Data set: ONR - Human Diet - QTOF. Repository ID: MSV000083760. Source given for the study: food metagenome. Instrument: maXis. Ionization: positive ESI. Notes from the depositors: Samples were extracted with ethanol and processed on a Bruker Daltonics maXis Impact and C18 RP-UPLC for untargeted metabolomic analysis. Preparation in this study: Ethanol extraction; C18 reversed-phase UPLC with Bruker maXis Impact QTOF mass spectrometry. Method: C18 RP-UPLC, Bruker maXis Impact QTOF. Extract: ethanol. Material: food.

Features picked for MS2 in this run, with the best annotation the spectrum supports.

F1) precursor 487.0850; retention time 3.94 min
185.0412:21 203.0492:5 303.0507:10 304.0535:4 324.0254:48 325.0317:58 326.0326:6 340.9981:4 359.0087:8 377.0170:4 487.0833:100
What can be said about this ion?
Hyperoside, O=c1c(OC2OC(CO)C(O)C(O)C2O)c(-c2ccc(O)c(O)c2)oc2cc(O)cc(O)c12 or a close isomer (C21H20O12, [M+Na]+).
Annotated peaks: 487.0833 C21H20NaO12+ (precursor); 325.0317 C15H10NaO7+; 324.0254 C15H9NaO7+•; 303.0507 C15H11O7+
Structure candidates for C21H20O12 [M+Na]+, most likely first: Hyperoside, O=c1c(OC2OC(CO)C(O)C(O)C2O)c(-c2ccc(O)c(O)c2)oc2cc(O)cc(O)c12: 39%; Spiraeoside, O=c1c(O)c(-c2ccc(OC3OC(CO)C(O)C(O)C3O)c(O)c2)oc2cc(O)cc(O)c12: 4%; not listed: 57%

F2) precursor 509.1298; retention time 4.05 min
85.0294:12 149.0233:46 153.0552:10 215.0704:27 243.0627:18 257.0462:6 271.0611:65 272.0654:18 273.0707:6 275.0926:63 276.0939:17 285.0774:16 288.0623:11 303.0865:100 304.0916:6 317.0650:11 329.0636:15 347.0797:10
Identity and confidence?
Ion formula C23H25O13+; adduct and structure open.
Annotated peaks: 303.0865 C16H15O6+; 285.0774 C16H13O5+; 275.0926 C15H15O5+; 271.0611 C15H11O5+; 257.0462 C14H9O5+; 215.0704 C13H11O3+; 153.0552 C8H9O3+; 149.0233 C8H5O3+; 85.0294 C4H5O2+

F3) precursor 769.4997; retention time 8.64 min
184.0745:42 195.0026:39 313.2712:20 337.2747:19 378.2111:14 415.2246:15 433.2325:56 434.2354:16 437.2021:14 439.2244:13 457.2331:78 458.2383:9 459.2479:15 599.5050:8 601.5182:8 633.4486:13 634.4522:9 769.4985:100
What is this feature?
Not annotated.

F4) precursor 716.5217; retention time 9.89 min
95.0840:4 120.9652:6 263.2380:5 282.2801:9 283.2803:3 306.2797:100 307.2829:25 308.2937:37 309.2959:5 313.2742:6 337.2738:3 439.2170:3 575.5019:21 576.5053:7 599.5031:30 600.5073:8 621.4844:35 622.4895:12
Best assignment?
Ion C39H75NO8P+, likely [M+H]+ of C39H74NO8P; structure open.
Annotated peaks: 621.4844 C34H70O7P+ loss of C5H5NO; 313.2742 C19H37O3+; 306.2797 C20H36NO+; 282.2801 C18H36NO+; 263.2380 C18H31O+
